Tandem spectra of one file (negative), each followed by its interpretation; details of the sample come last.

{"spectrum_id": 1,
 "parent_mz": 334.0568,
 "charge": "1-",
 "data": [[61.9883,35.0],[91.0190,12.4],[134.0375,1.3],[135.0090,35.0],[135.0453,100.0,"C8H7O2- (loss of C7H5NO6)"],[136.0122,1.9],[136.0485,4.6],[153.0195,16.3,"C7H5O4- (loss of C8H7NO4)"],[253.0500,1.5],[271.0611,71.6],[272.0649,7.7]]}
Best ion formula, uncertain: C15H12NO8-. Estimated probability 0.74. Energy setting: 27.5.

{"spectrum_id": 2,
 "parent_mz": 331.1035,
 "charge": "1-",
 "data": [[83.0139,5.1,"C4H3O2-"],[85.0294,3.3],[110.0009,6.4],[125.0245,35.2,"C6H5O3-"],[137.9958,8.3],[151.0037,6.8],[153.0193,100.0,"C7H5O4- (loss of C7H14O5)"],[154.0255,5.5],[167.0349,12.2,"C8H7O4- (loss of C6H12O5)"],[168.0067,5.3],[168.0427,50.0,"C8H8O4-•"],[169.0141,37.6,"C7H5O5- (loss of C7H14O4)"],[169.0505,11.4,"C8H9O4- (loss of C6H10O5)"],[331.1035,6.3,"precursor"]]}
The ion is C14H19O9-. Estimated probability 1.00. Energy setting: 27.5.

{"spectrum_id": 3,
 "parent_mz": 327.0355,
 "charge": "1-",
 "data": [[59.0138,34.7,"C2H3O2-"],[69.0345,41.7,"C4H5O-"],[71.0139,23.1,"C3H3O2-"],[85.0294,24.6,"C4H5O2-"],[87.0088,16.4,"C3H3O3-"],[111.0088,17.1,"C5H3O3-"],[112.0165,49.2,"C5H4O3-•"],[113.0245,45.5,"C5H5O3-"],[125.0245,55.6,"C6H5O3-"],[135.0301,38.7],[147.0297,23.8,"C5H7O5- (loss of C8H4O5)"],[157.0142,76.3,"C6H5O5- (loss of C7H6O5)"],[169.0143,100.0,"C7H5O5- (loss of C6H6O5)"],[267.1078,24.0]]}
The ion is C13H11O10-. Estimated probability 0.92. Energy setting: 27.5.

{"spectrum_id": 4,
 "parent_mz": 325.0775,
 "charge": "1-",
 "data": [[59.0138,5.1,"C2H3O2-"],[71.0138,9.8,"C3H3O2-"],[73.0296,1.9],[87.0089,8.5,"C3H3O3-"],[89.0245,3.0],[93.0347,2.1],[117.0195,2.9],[119.0503,18.0,"C8H7O-"],[125.0244,5.6,"C6H5O3-"],[133.0156,1.7],[133.0507,100.0,"C5H9O4- (loss of C6H8O7)"],[134.0542,3.4],[163.0400,8.8,"C9H7O3- (loss of C2H10O8)"],[169.0142,10.8,"C7H5O5- (loss of C4H12O6)"]]}
Precursor ion composition C11H17O11-; no structure assigned. Energy setting: 27.5.

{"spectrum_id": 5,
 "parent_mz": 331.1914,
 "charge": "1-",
 "data": [[57.0345,2.5],[83.0503,3.6,"C5H7O-"],[107.0503,4.1,"C7H7O-"],[109.0659,6.1,"C7H9O-"],[123.0816,8.1,"C8H11O-"],[133.0660,9.0,"C9H9O- (loss of C11H18O3)"],[135.0454,1.4],[136.0529,5.7],[151.0764,81.9,"C9H11O2- (loss of C11H16O2)"],[152.0796,4.9],[191.1069,1.9],[203.1442,1.5],[269.1912,1.3],[331.1913,100.0,"precursor"]]}
The ion is C20H27O4-. Estimated probability 1.00. Energy setting: 27.5.

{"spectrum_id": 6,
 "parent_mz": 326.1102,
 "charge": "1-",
 "data": [[59.0138,9.2,"C2H3O2-"],[61.9883,13.7],[75.0088,1.9],[119.0503,5.7,"C8H7O-"],[120.0536,4.9],[134.0473,100.0,"C5H4N5- (loss of C7H12O6)"],[135.0520,2.4],[146.0249,2.4],[149.0244,4.2,"C8H5O3- (loss of C4H11N5O3)"],[150.0322,3.2],[163.0403,4.1,"C9H7O3- (loss of C3H9N5O3)"],[164.0441,3.8],[165.0556,5.8,"C9H9O3- (loss of C3H7N5O3)"],[266.0892,3.2]]}
The ion is C12H16N5O6-. Estimated probability 1.00. Energy setting: 27.5.

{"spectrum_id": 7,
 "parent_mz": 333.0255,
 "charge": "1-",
 "data": [[57.0345,7.2],[59.0139,6.6],[61.9883,7.4],[65.0032,7.2,"C4HO-"],[83.0139,7.9,"C4H3O2-"],[107.0139,7.1],[125.0245,24.4],[135.0453,8.2],[137.0245,7.5,"C7H5O3- (loss of C8H4O6)"],[151.0037,11.7],[175.0397,7.3],[227.0344,6.6,"C13H7O4- (loss of C2H2O5)"],[289.0354,100.0,"C14H9O7- (loss of CO2)"],[290.0391,10.1]]}
C15H9O9-; most likely C15H10O9 as [M-H]-. No structure assigned. Estimated probability 0.98. Energy setting: 27.5.
Chance of each structure for C15H10O9 [M-H]-: O=C(O)CC1OC(=O)C=C1c1c(O)c2c(O)cc(O)cc2oc1=O: 0.11 | O=C(O)CC1OC(=O)C=C1c1oc2cc(O)cc(O)c2c(=O)c1O: 0.06 | something else: 0.83

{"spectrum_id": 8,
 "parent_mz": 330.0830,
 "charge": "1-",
 "data": [[93.0346,1.1],[137.0243,2.9],[138.0324,6.7],[167.0224,2.8],[168.0302,100.0,"C7H6NO4- (loss of C6H10O5)"],[169.0338,4.6],[225.0923,1.0],[330.0829,21.6,"precursor"]]}
C13H16NO9-; most likely C13H17NO9 as [M-H]-. No structure assigned. Estimated probability 1.00. Energy setting: 27.5.

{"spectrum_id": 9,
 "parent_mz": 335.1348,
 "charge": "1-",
 "data": [[55.0188,8.1,"C3H3O-"],[59.0138,59.4,"C2H3O2-"],[71.0138,39.5,"C3H3O2-"],[85.0295,7.0,"C4H5O2-"],[89.0245,58.1,"C3H5O3-"],[101.0244,23.2,"C4H5O3-"],[111.0816,100.0,"C7H11O-"],[113.0244,17.5,"C5H5O3-"],[119.0350,20.5,"C4H7O4-"],[125.0241,5.9,"C6H5O3-"],[137.0242,9.2,"C7H5O3- (loss of C7H18O6)"],[155.0714,90.8,"C8H11O3- (loss of C6H12O6)"],[179.0557,11.1,"C6H11O6- (loss of C8H12O3)"],[335.1349,7.4,"precursor"]]}
The ion is C14H23O9-. Estimated probability 1.00. Energy setting: 27.5.

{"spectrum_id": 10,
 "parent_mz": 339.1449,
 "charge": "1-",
 "data": [[59.0139,2.4],[67.0189,5.5,"C4H3O-"],[71.0139,3.0],[81.0346,1.4],[81.0708,1.9],[93.0346,29.2,"C6H5O-"],[111.0452,5.4,"C6H7O2-"],[137.0246,5.3,"C7H5O3-"],[155.0352,6.1,"C7H7O4- (loss of C10H16O3)"],[165.0922,16.7,"C10H13O2- (loss of C7H10O5)"],[173.0455,100.0,"C7H9O5- (loss of C10H14O2)"],[174.0490,3.6],[253.1630,1.5],[339.1453,4.3,"precursor"]]}
Formula only (level 4): C17H24O7, [M-H]-. Energy setting: 27.5.

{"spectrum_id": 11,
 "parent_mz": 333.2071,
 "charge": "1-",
 "data": [[59.0137,1.8,"C2H3O2-"],[123.0817,42.7,"C8H11O-"],[124.0847,2.5],[135.0817,37.0,"C9H11O- (loss of C11H18O3)"],[135.1179,2.1,"C10H15- (loss of C10H14O4)"],[136.0850,1.6],[193.1232,12.9,"C12H17O2- (loss of C8H12O2)"],[194.1277,0.9],[219.1028,1.3],[271.2067,38.5,"C19H27O- (loss of CH2O3)"],[272.2108,3.8],[289.2172,5.4,"C19H29O2- (loss of CO2)"],[315.1962,2.3,"C20H27O3- (loss of H2O)"],[333.2072,100.0,"precursor"]]}
The ion is C20H29O4-. Estimated probability 1.00. Energy setting: 27.5.

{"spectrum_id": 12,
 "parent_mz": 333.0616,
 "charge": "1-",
 "data": [[65.0032,13.3,"C4HO-"],[97.0294,18.0,"C5H5O2-"],[109.0296,16.8,"C6H5O2-"],[125.0246,19.1,"C6H5O3-"],[135.0089,16.3],[137.0245,40.6,"C7H5O3- (loss of C9H8O5)"],[163.0038,55.2],[165.0190,32.3,"C8H5O4- (loss of C8H8O4)"],[167.0349,71.5,"C8H7O4- (loss of C8H6O4)"],[229.0506,38.7,"C13H9O4- (loss of C3H4O4)"],[257.0454,21.3,"C14H9O5- (loss of C2H4O3)"],[273.0405,14.5,"C14H9O6- (loss of C2H4O2)"],[301.0351,100.0,"C15H9O7- (loss of CH4O)"],[333.0612,14.6,"precursor"]]}
The ion is C16H13O8-. Estimated probability 1.00. Energy setting: 27.5.

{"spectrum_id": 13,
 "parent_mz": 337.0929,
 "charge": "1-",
 "data": [[67.0190,1.3],[85.0295,8.0],[87.0087,1.8],[93.0346,8.4,"C6H5O- (*c1ccc(O)cc1)"],[111.0452,2.0,"C6H7O2-"],[119.0502,6.7],[127.0399,2.3],[155.0350,1.2],[163.0400,6.4,"C9H7O3- coumarate"],[173.0455,10.0,"C7H9O5- (*C1CC(O)(C(=O)O)CC(O)C1O)"],[191.0561,100.0,"C7H11O6- quinate"],[192.0597,3.8],[250.0657,2.1],[337.0931,2.9,"precursor"]]}
[M-H]- of 1,3,4-trihydroxy-5-[(E)-3-(4-hydroxyphenyl)prop-2-enoyl]oxycyclohexane-1-carboxylic acid (C16H18O8); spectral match. O=C(C=Cc1ccc(O)cc1)OC1CC(O)(C(=O)O)CC(O)C1O. Energy setting: 27.5.

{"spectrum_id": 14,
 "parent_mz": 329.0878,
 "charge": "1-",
 "data": [[59.0139,3.4],[71.0138,10.3,"C3H3O2-"],[73.0295,3.3],[85.0295,4.2,"C4H5O2-"],[101.0244,6.6,"C4H5O3-"],[113.0247,4.2,"C5H5O3-"],[122.0374,100.0,"C7H6O2-•"],[122.0609,2.9],[123.0460,13.7,"C7H7O2-"],[150.0560,6.7],[161.0456,11.5,"C6H9O5- (loss of C8H8O4)"],[165.0558,5.2,"C9H9O3- (loss of C5H8O6)"],[312.1086,3.6],[329.0879,7.6,"precursor"]]}
C14H17O9-; most likely C14H18O9 as [M-H]-. No structure assigned. Estimated probability 0.99. Energy setting: 27.5.

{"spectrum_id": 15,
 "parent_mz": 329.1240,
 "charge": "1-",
 "data": [[57.0345,100.0,"C3H5O-"],[58.0379,1.6],[69.0347,1.1],[73.0294,3.6],[83.0139,8.8,"C4H3O2-"],[101.0244,9.5,"C4H5O3-"],[127.0038,20.4,"C5H3O4-"],[145.0144,12.8,"C5H5O5- (loss of C10H16O3)"],[183.1026,4.4,"C10H15O3- (loss of C5H6O5)"],[329.1239,18.0,"precursor"]]}
Best ion formula, uncertain: C15H21O8-. Estimated probability 0.85. Energy setting: 27.5.

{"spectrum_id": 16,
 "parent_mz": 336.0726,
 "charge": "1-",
 "data": [[61.9883,100.0],[93.0347,1.5],[119.0504,1.5],[151.0401,1.7],[163.0403,2.6],[173.0454,4.7,"C7H9O5- (loss of C8H5NO3)"],[191.0567,1.4]]}
Best ion formula, uncertain: C15H14NO8-. Estimated probability 0.87. Energy setting: 27.5.

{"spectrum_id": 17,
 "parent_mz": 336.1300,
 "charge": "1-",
 "data": [[59.0138,100.0,"C2H3O2-"],[71.0138,15.4,"C3H3O2-"],[85.0295,3.8,"C4H5O2-"],[89.0245,24.5,"C3H5O3-"],[93.0349,1.9],[101.0245,8.1,"C4H5O3-"],[113.0245,7.0,"C5H5O3-"],[119.0350,9.2,"C4H7O4-"],[119.0503,8.9],[130.0873,13.0],[143.0354,1.7],[163.0400,10.7],[173.0450,3.3],[179.0562,6.4,"C6H11O6- (loss of C7H11NO3)"]]}
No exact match. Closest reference: 2-methyl-4-[(2R,3R,4S,5S,6R)-3,4,5-trihydroxy-6-(hydroxymethyl)oxan-2-yl]oxybut-2-enenitrile, CC(C#N)=CCOC1OC(CO)C(O)C(O)C1O ([M+CH3COO]- 318.1194), shifted by +18.0106 (+H2O). Ion formula C13H22NO9-. Treat the relationship as a lead only. Energy setting: 27.5.

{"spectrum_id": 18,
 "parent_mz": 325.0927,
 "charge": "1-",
 "data": [[72.9931,13.1,"C2HO3-"],[79.0554,3.5],[123.0452,42.5,"C7H7O2-"],[135.0453,39.5,"C8H7O2- (loss of C7H10O6)"],[139.1129,4.3],[163.1128,12.1,"C11H15O- (loss of C4H2O7)"],[175.1127,4.5,"C12H15O- (loss of C3H2O7)"],[207.1025,100.0,"C12H15O3- (loss of C3H2O5)"],[208.1060,6.4],[219.1025,43.6,"C13H15O3- (loss of C2H2O5)"],[220.1066,3.1],[263.0923,26.4,"C14H15O5- (loss of CH2O3)"],[281.1033,5.5,"C14H17O6- (loss of CO2)"],[325.0928,15.3,"precursor"]]}
C15H17O8-; most likely C15H18O8 as [M-H]-. No structure assigned. Estimated probability 0.99. Energy setting: 27.5.

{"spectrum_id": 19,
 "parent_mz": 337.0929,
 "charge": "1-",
 "data": [[67.0189,2.0,"C4H3O-"],[71.0137,1.6,"C3H3O2-"],[93.0346,17.3,"C6H5O- (*c1ccc(O)cc1)"],[111.0454,2.8,"C6H7O2-"],[119.0502,8.8,"C8H7O- (*C=Cc1ccc(O)cc1)"],[137.0245,2.8,"C7H5O3-"],[155.0351,3.9,"C7H7O4- (loss of C9H10O4)"],[163.0401,16.2,"C9H7O3- coumarate"],[173.0454,100.0,"C7H9O5- (*C1C(O)CC(O)(C(=O)O)CC1O)"],[174.0491,4.1],[191.0566,1.1,"C7H11O6- quinate"],[337.0938,4.7,"precursor"]]}
C16H18O8, seen as [M-H]-. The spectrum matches 4-P-Coumaroylquinic acid, O=C(C=Cc1ccc(O)cc1)OC1C(O)CC(O)(C(=O)O)CC1O (MSI level 2). Energy setting: 27.5.

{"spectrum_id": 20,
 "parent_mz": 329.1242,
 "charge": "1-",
 "data": [[59.0138,3.4],[70.0149,1.5],[71.0138,2.1],[81.0710,6.2,"C6H9-"],[93.0345,1.8],[109.0294,1.4],[111.0452,2.4],[125.0610,2.3],[138.0557,2.0],[155.0368,2.4],[155.0714,100.0,"C8H11O3- (loss of C7H10O5)"],[156.0748,4.4],[173.0455,4.8,"C7H9O5- (loss of C8H12O3)"],[329.1245,8.4,"precursor"]]}
The ion is C15H21O8-. Estimated probability 0.99. Energy setting: 27.5.

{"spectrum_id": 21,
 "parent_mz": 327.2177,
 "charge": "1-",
 "data": [[57.0344,2.5],[85.0295,8.9,"C4H5O2-"],[97.0659,4.1,"C6H9O-"],[125.0970,1.7,"C8H13O-"],[127.1128,2.1,"C8H15O-"],[137.0972,3.0,"C9H13O- (loss of C9H18O4)"],[171.1027,20.2,"C9H15O3- (loss of C9H16O2)"],[183.1390,4.6,"C11H19O2- (loss of C7H12O3)"],[211.1340,20.7,"C12H19O3- (loss of C6H12O2)"],[221.1187,3.0],[229.1442,12.6,"C12H21O4- (loss of C6H10O)"],[239.1290,1.8,"C13H19O4- (loss of C5H12O)"],[291.1969,2.5,"C18H27O3- (loss of 2 H2O)"],[327.2176,100.0,"precursor"]]}
FA 18:2;O3, C18H32O5, [M-H]- (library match). The places of the oxygens and of any double bond are not determined. Energy setting: 27.5.

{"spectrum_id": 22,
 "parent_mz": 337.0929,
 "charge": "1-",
 "data": [[83.0503,1.3],[85.0295,4.1],[93.0347,7.2,"C6H5O- (*c1ccc(O)cc1)"],[111.0452,2.7,"C6H7O2-"],[119.0503,56.6,"C8H7O- (*C=Cc1ccc(O)cc1)"],[120.0536,2.6],[127.0402,1.5],[155.0349,3.1,"C7H7O4- (loss of C9H10O4)"],[163.0401,100.0,"C9H7O3- coumarate"],[164.0436,4.7],[173.0454,14.2,"C7H9O5- (*C1CC(O)(C(=O)O)CC(O)C1O)"],[191.0562,39.4,"C7H11O6- quinate"],[192.0598,1.4],[337.0929,8.7,"precursor"]]}
C16H18O8, seen as [M-H]-. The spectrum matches 1,3,4-trihydroxy-5-[(E)-3-(4-hydroxyphenyl)prop-2-enoyl]oxycyclohexane-1-carboxylic acid, O=C(C=Cc1ccc(O)cc1)OC1CC(O)(C(=O)O)CC(O)C1O (MSI level 2). Regioisomers cannot be ruled out by MS2. Energy setting: 27.5.

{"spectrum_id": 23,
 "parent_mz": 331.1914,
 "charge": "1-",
 "data": [[57.0345,4.3,"C3H5O-"],[60.9931,3.3,"CHO3-"],[83.0503,8.6,"C5H7O-"],[109.0658,3.1,"C7H9O-"],[111.0817,4.0,"C7H11O-"],[123.0816,3.2,"C8H11O-"],[241.1965,6.4,"C18H25- (loss of C2H2O4)"],[257.1912,4.3,"C18H25O- (loss of C2H2O3)"],[269.1906,5.6],[285.1865,3.2,"C19H25O2- (loss of CH2O2)"],[287.2022,5.5,"C19H27O2- (loss of CO2)"],[313.1809,33.1,"C20H25O3- (loss of H2O)"],[314.1837,4.6],[331.1913,100.0,"precursor"]]}
The ion is C20H27O4-. Estimated probability 1.00. Energy setting: 27.5.

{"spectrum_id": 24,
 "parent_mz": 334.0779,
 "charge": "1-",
 "data": [[59.0138,12.6,"C2H3O2-"],[61.9883,100.0],[71.0139,4.0,"C3H3O2-"],[87.0088,3.4],[89.0244,4.5,"C3H5O3-"],[111.0816,2.2],[112.0406,2.2],[113.0246,4.0,"C5H5O3-"],[146.9974,4.4],[155.0714,2.0],[160.9771,2.0],[174.9921,2.1],[192.9585,3.1],[275.0086,3.3]]}
Best ion formula, uncertain: C12H16NO10-. Estimated probability 0.54. Energy setting: 27.5.

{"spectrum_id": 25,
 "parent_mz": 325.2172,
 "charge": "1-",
 "data": [[79.9576,1.6],[119.0503,1.1],[149.0972,84.4,"C10H13O- (loss of C12H16O)"],[150.1006,6.1],[163.1129,100.0,"C11H15O- (loss of C11H14O)"],[164.1162,5.7],[183.0120,47.5],[184.0198,6.0],[197.0283,2.6],[216.0095,3.0],[239.0745,1.2],[325.2181,87.9,"precursor"]]}
C22H29O2-; most likely C22H30O2 as [M-H]-. No structure assigned. Estimated probability 1.00. Energy setting: 27.5.
Chance of each structure for C22H30O2 [M-H]-: Cc1cc(Cc2cc(C)cc(C(C)(C)C)c2O)c(O)c(C(C)C)c1: 0.19 | Cc1cc(Cc2cccc(C(C)(C)C)c2O)c(O)c(C(C)(C)C)c1: 0.05 | Cc1cc(Cc2cc(C(C)(C)C)ccc2O)c(O)c(C(C)(C)C)c1: 0.04 | Cc1cc(O)c(C(C)C)cc1Cc1cc(C(C)(C)C)c(O)cc1C: 0.03 | Cc1cc(C(C)(C)C)cc(Cc2cc(C(C)(C)C)ccc2O)c1O (in silico): 0.03 | something else: 0.66

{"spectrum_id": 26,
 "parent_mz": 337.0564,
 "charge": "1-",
 "data": [[57.0344,17.1,"C3H5O-"],[83.0138,7.8,"C4H3O2-"],[85.0295,100.0,"C4H5O2-"],[93.0344,11.5,"C6H5O-"],[119.0503,50.3,"C8H7O-"],[129.0194,58.7,"C5H5O4-"],[145.0295,29.0,"C9H5O2- (loss of C6H8O7)"],[147.0298,35.6,"C5H7O5- (loss of C10H6O4)"],[163.0402,54.4,"C9H7O3- (loss of C6H6O6)"],[173.0091,57.4,"C6H5O6- (loss of C9H8O3)"],[173.0455,35.6,"C7H9O5- (loss of C8H4O4)"],[191.0567,8.9],[231.0660,9.4,"C13H11O4- (loss of C2H2O5)"],[337.0561,8.0,"precursor"]]}
The ion is C15H13O9-. Estimated probability 1.00. Energy setting: 27.5.

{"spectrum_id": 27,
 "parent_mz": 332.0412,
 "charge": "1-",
 "data": [[59.0137,2.1],[61.9883,100.0],[66.9038,1.1],[91.0191,2.7],[93.0346,1.2],[109.0298,1.9],[133.0295,21.3,"C8H5O2- (loss of C7H5NO6)"],[135.0092,5.7],[167.0350,2.1],[201.0556,1.6],[269.0455,71.4],[270.0482,6.2],[301.0362,1.5],[301.0696,1.2]]}
Best ion formula, uncertain: C15H10NO8-. Estimated probability 0.60. Energy setting: 27.5.

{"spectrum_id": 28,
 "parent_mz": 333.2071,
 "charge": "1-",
 "data": [[59.0137,3.5,"C2H3O2-"],[99.0452,11.6,"C5H7O2-"],[120.0580,3.7],[121.0658,3.4,"C8H9O-"],[123.0819,4.6,"C8H11O-"],[135.0820,5.6,"C9H11O- (loss of C11H18O3)"],[137.0976,2.0,"C9H13O- (loss of C11H16O3)"],[139.0764,2.3,"C8H11O2- (loss of C12H18O2)"],[147.0814,2.3,"C10H11O- (loss of C10H18O3)"],[153.0921,22.0,"C9H13O2- (loss of C11H16O2)"],[165.0920,21.6,"C10H13O2- (loss of C10H16O2)"],[289.2173,49.3,"C19H29O2- (loss of CO2)"],[290.2199,5.6],[333.2071,100.0,"precursor"]]}
The ion is C20H29O4-. Estimated probability 1.00. Energy setting: 27.5.

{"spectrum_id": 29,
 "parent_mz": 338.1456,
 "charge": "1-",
 "data": [[71.0138,1.8],[89.0243,1.4],[126.0561,1.1],[144.0667,100.0,"C6H10NO3- (loss of C7H14O6)"],[145.0701,3.9],[149.0455,3.5],[150.0485,1.5],[158.0459,5.1,"C6H8NO4- (loss of C7H16O5)"]]}
The ion is best explained as C13H24NO9-. Energy setting: 27.5.

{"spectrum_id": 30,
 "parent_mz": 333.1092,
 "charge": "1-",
 "data": [[59.0138,3.6],[71.0139,3.4],[94.0662,4.0,"C6H8N-"],[101.0244,3.3],[104.0507,2.9],[105.0348,2.6],[106.0663,12.5,"C7H8N-"],[120.0454,5.1,"C7H6NO-"],[122.0612,14.9,"C7H8NO-"],[132.0456,8.6,"C8H6NO-"],[138.0561,22.4,"C7H8NO2- (loss of C9H9NO4)"],[289.1193,100.0,"C15H17N2O4- (loss of CO2)"],[290.1226,9.4],[333.1091,9.6,"precursor"]]}
C16H17N2O6-; most likely C16H18N2O6 as [M-H]-. No structure assigned. Estimated probability 0.98. Energy setting: 27.5.

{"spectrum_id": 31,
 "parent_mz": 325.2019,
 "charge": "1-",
 "data": [[59.0137,8.5,"C2H3O2-"],[71.0137,6.7,"C3H3O2-"],[83.0501,6.3,"C5H7O-"],[125.0975,6.8,"C8H13O-"],[127.0767,17.7,"C7H11O2- (loss of C11H18O3)"],[153.0919,11.1,"C9H13O2- (loss of C9H16O3)"],[171.1029,18.3,"C9H15O3- (loss of C9H14O2)"],[185.1183,21.8,"C10H17O3- (loss of C8H12O2)"],[197.1182,18.3,"C11H17O3- (loss of C7H12O2)"],[209.1181,73.8,"C12H17O3- (loss of C6H12O2)"],[289.1815,11.0,"C18H25O3- (loss of 2 H2O)"],[307.1914,100.0,"C18H27O4- (loss of H2O)"],[308.1955,11.6],[325.2021,47.8,"precursor"]]}
C18H29O5-; most likely C18H30O5 as [M-H]-. No structure assigned. Estimated probability 0.99. Energy setting: 27.5.

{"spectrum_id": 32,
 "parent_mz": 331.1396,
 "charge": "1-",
 "data": [[55.0188,43.8,"C3H3O-"],[57.0346,8.1,"C3H5O-"],[69.0346,15.4,"C4H5O-"],[71.0138,8.2,"C3H3O2-"],[75.0089,6.3,"C2H3O3-"],[85.0294,5.6,"C4H5O2-"],[101.0242,5.6,"C4H5O3-"],[111.0815,5.5,"C7H11O-"],[129.0195,80.7,"C5H5O4-"],[139.1130,25.2,"C9H15O- (loss of C6H8O7)"],[147.0300,61.7,"C5H7O5- (loss of C10H16O3)"],[183.1026,100.0,"C10H15O3- (loss of C5H8O5)"],[184.1057,6.9],[331.1399,67.6,"precursor"]]}
The ion is C15H23O8-. Estimated probability 0.94. Energy setting: 27.5.

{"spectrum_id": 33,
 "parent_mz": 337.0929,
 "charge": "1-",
 "data": [[59.0136,1.7,"C2H3O2- acetate or sugar cross-ring ion"],[67.0189,4.4,"C4H3O-"],[71.0138,2.8,"C3H3O2-"],[93.0346,21.6,"C6H5O- (*c1ccc(O)cc1)"],[111.0454,3.7,"C6H7O2-"],[119.0502,15.7,"C8H7O- (*C=Cc1ccc(O)cc1)"],[127.0400,1.2],[137.0243,3.8,"C7H5O3-"],[155.0350,3.7,"C7H7O4- (loss of C9H10O4)"],[163.0401,16.2,"C9H7O3- coumarate"],[173.0455,100.0,"C7H9O5- (*C1C(O)CC(O)(C(=O)O)CC1O)"],[174.0489,4.6],[191.0561,8.0,"C7H11O6- quinate"],[337.0928,5.7,"precursor"]]}
Level 2: 4-P-Coumaroylquinic acid | C16H18O8 | [M-H]- | O=C(C=Cc1ccc(O)cc1)OC1C(O)CC(O)(C(=O)O)CC1O Stereochemistry is not determined. Energy setting: 27.5.

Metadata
Organism listed for the study: Biancaea decapetala
Mass spectrometer: Q Exactive
Data set: Reference metabolome of Biancaea decapetala, several tissues, redundant spectra removed
